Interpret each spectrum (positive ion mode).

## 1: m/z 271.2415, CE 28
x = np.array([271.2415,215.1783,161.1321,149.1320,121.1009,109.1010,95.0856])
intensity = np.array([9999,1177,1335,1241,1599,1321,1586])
ann = ["C20H31+ precursor","C16H23+ loss of C4H8","C12H17+","C11H17+","C9H13+","C8H13+","C7H11+"]
Assignment: Ion formula C20H31+; adduct and structure open. (p = 1.00).

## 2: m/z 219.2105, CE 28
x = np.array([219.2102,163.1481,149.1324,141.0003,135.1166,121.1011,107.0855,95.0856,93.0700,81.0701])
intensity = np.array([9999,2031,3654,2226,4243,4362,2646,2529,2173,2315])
ann = ["C16H27+ precursor","C12H19+ loss of C4H8","C11H17+ loss of C5H10","","C10H15+ loss of C6H12","C9H13+ loss of C7H14","C8H11+","C7H11+","C7H9+","C6H9+"]
Assignment: Ion formula C16H27+; adduct and structure open. (p = 1.00).

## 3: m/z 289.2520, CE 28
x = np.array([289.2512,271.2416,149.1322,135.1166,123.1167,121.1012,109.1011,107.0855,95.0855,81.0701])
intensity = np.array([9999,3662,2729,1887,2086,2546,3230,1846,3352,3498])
ann = ["C20H33O+ precursor","C20H31+ loss of H2O","C11H17+","C10H15+","C9H15+","C9H13+","C8H13+","C8H11+","C7H11+","C6H9+"]
Assignment: Ion formula C20H33O+; adduct and structure open. (p = 1.00).

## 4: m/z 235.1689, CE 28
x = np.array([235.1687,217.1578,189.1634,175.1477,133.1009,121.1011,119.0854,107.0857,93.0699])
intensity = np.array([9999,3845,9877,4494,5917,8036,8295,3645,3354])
ann = ["C15H23O2+ precursor","C15H21O+ loss of H2O","C14H21+ loss of CH2O2","C13H19+ loss of C2H4O2","C10H13+","C9H13+","C9H11+","C8H11+","C7H9+"]
Assignment: Ion formula C15H23O2+; adduct and structure open. (p = 1.00).

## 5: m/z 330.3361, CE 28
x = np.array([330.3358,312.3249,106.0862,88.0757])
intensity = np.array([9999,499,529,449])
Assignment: Ion formula C20H44NO2+; adduct and structure open. (p = 1.00).

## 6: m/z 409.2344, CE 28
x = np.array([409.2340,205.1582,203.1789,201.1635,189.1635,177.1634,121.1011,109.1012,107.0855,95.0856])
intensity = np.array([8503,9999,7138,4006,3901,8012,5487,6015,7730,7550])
ann = ["C21H38KO5+ precursor","C14H21O+","C15H23+","C15H21+","C14H21+","C13H21+","C9H13+","C8H13+","C8H11+","C7H11+"]
Assignment: Ion formula C21H38KO5+; adduct and structure open. This ion alone may not settle the call. (p = 0.93).

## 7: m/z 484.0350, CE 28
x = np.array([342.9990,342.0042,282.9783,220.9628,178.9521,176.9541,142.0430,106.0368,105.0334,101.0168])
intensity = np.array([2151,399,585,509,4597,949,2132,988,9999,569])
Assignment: Unassigned.

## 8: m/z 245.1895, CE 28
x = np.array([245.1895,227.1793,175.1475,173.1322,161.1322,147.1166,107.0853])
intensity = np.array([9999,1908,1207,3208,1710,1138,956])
ann = ["C17H25O+ precursor","C17H23+ loss of H2O","C13H19+ loss of C4H6O","C13H17+ loss of C4H8O","C12H17+ loss of C5H8O","C11H15+ loss of C6H10O","C8H11+"]
Assignment: Ion formula C17H25O+; adduct and structure open. (p = 0.98).

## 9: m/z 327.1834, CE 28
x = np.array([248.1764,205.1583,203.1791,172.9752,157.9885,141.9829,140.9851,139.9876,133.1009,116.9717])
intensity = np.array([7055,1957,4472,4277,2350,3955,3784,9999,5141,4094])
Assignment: No confident match or formula.

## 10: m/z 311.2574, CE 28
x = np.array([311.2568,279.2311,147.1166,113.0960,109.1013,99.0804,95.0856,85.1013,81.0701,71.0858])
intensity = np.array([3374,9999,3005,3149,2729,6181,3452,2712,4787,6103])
ann = ["C19H35O3+ precursor","C18H31O2+ loss of CH4O","C11H15+","C7H13O+","C8H13+","C6H11O+","C7H11+","C6H13+","C6H9+","C5H11+"]
Assignment: Ion formula C19H35O3+; adduct and structure open. Likely class: Fatty Acyls. (p = 1.00).

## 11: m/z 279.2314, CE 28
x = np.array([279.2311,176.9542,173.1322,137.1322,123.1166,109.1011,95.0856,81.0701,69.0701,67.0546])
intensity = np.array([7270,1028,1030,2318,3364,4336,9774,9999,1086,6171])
ann = ["C18H31O2+ precursor","","","C10H17+","C9H15+","C8H13+","C7H11+","C6H9+","C5H9+","C5H7+"]
Assignment: Ion formula C18H31O2+; adduct and structure open. Likely class: Fatty Acyls. (p = 1.00).

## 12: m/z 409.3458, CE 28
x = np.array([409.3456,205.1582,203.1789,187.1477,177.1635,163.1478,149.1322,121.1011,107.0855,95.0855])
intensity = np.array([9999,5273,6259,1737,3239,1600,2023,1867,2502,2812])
ann = ["C29H45O+ precursor","C14H21O+","C15H23+","C14H19+","C13H21+","C12H19+","C11H17+","C9H13+","C8H11+","C7H11+"]
Assignment: Ion formula C29H45O+; adduct and structure open. Likely class: Prenol lipids. (p = 0.99).

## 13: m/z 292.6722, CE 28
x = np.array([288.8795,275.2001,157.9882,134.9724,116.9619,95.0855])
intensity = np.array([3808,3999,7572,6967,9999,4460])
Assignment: No annotation.

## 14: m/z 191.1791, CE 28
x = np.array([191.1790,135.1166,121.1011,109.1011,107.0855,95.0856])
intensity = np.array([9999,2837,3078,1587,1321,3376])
ann = ["C14H23+ precursor","C10H15+ loss of C4H8","C9H13+ loss of C5H10","C8H13+ loss of C6H10","C8H11+ loss of C6H12","C7H11+ loss of C7H12"]
Assignment: Ion formula C14H23+; adduct and structure open. (p = 1.00).

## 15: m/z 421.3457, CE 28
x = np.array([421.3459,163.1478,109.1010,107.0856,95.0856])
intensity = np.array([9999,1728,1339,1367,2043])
ann = ["C30H45O+ precursor","C12H19+","C8H13+","C8H11+","C7H11+"]
Assignment: Ion formula C30H45O+; adduct and structure open. Likely class: Prenol lipids. (p = 0.99).

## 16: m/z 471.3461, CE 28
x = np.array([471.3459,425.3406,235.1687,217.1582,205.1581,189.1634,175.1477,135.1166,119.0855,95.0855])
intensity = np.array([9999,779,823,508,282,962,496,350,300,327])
ann = ["C30H47O4+ precursor","C29H45O2+ loss of CH2O2","C15H23O2+","C15H21O+","","C14H21+","C13H19+","C10H15+","C9H11+","C7H11+"]
Assignment: Level 3: C30H46O4 | [M+H]+ | enoxolone or isomer | CC1(C(=O)O)CCC2(C)CCC3(C)C(=CC(=O)C4C5(C)CCC(O)C(C)(C)C5CCC43C)C2C1 The spectrum does not separate it from CC1(C(=O)O)CCC2(C)CCC3(C)C(=C2C1)CC(=O)C1C2(C)CCC(O)C(C)(C)C2CCC13C. Class: Prenol lipids.

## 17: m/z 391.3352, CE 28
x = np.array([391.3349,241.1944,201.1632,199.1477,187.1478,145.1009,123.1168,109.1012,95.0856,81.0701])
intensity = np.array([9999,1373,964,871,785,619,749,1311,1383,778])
ann = ["C29H43+ precursor","C18H25+","C15H21+","C15H19+","C14H19+","C11H13+","C9H15+","C8H13+","C7H11+","C6H9+"]
Assignment: Ion formula probably C29H43+. (p = 0.74).

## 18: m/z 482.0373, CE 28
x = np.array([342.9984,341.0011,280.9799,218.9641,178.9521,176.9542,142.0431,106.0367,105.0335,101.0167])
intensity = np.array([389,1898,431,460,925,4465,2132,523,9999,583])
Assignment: Unknown.

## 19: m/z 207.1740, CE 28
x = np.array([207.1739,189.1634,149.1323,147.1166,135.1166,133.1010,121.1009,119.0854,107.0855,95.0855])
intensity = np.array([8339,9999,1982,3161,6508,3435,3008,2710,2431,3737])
ann = ["C14H23O+ precursor","C14H21+ loss of H2O","C11H17+ loss of C3H6O","C11H15+ loss of C3H8O","C10H15+ loss of C4H8O","C10H13+ loss of C4H10O","C9H13+ loss of C5H10O","C9H11+ loss of C5H12O","C8H11+","C7H11+"]
Assignment: Ion formula C14H23O+; adduct and structure open. (p = 1.00).

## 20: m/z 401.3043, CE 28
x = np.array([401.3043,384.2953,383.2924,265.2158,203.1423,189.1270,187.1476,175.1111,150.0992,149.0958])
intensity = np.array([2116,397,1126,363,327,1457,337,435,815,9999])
ann = ["C26H41O3+ precursor","","","","","C13H17O+","","C12H15O+","","C10H13O+"]
Assignment: Ion formula C26H41O3+; adduct and structure open. (p = 0.94).

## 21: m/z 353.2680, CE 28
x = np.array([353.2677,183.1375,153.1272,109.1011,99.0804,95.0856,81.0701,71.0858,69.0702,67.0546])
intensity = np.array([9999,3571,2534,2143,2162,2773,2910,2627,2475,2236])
ann = ["C21H37O4+ precursor","C11H19O2+","C10H17O+","C8H13+","C6H11O+","C7H11+","C6H9+","C5H11+","C5H9+","C5H7+"]
Assignment: Ion formula C21H37O4+; adduct and structure open. (p = 1.00).

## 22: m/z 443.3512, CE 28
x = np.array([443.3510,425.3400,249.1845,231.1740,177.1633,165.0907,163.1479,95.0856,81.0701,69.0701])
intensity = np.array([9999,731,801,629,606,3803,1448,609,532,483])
ann = ["C29H47O3+ precursor","C29H45O2+ loss of H2O","C16H25O2+","C16H23O+","C13H21+","C10H13O2+","C12H19+","C7H11+","C6H9+","C5H9+"]
Assignment: Ion formula C29H47O3+; adduct and structure open. Likely class: Prenol lipids. (p = 0.99).

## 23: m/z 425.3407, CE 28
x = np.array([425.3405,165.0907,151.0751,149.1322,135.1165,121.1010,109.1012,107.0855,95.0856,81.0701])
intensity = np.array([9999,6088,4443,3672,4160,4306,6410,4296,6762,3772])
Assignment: Unassigned.

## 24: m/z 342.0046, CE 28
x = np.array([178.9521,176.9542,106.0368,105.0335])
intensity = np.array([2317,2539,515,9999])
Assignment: Unassigned.

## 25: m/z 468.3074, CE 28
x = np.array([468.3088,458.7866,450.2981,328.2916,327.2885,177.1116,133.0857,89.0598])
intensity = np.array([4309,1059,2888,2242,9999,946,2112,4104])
ann = ["C22H47NO7P+ precursor","","C22H45NO6P+ loss of H2O","","C20H39O3+","C8H17O4+","C6H13O3+","C4H9O2+"]
Assignment: LPE 17:0, C22H46NO7P, [M+H]+; lysophosphatidylethanolamine by its class-specific fragments.

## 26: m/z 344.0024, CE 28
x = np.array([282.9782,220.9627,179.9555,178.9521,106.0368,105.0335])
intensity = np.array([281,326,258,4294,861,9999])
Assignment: Unknown.

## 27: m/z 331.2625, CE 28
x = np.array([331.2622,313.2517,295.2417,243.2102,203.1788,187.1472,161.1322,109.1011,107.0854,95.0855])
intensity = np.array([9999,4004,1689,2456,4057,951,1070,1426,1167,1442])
ann = ["C22H35O2+ precursor","C22H33O+ loss of H2O","C22H31+ loss of 2 H2O","C18H27+ loss of C4H8O2","C15H23+","C14H19+","C12H17+","C8H13+","C8H11+","C7H11+"]
Assignment: Ion formula C22H35O2+; adduct and structure open. (p = 0.99).

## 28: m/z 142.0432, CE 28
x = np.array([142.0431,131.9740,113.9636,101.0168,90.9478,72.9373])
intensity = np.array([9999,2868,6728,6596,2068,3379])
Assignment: No confident match or formula.

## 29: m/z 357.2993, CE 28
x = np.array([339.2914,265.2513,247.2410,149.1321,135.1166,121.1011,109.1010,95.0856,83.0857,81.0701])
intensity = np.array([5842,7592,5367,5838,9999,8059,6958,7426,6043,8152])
ann = ["","","C18H31+","C11H17+","C10H15+","C9H13+","C8H13+","C7H11+","C6H11+","C6H9+"]
Assignment: [M+H]+ of C21H40O4. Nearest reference: MG 18:1; the fit is partial. (monoacylglycerol). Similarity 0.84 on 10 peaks.

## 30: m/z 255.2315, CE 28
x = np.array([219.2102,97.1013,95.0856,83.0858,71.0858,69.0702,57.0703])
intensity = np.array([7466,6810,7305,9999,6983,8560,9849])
ann = ["C16H27+ loss of 2 H2O","C7H13+","C7H11+","C6H11+","C5H11+","C5H9+","C4H9+"]
Assignment: Ion formula C16H31O2+; adduct and structure open. (p = 1.00).
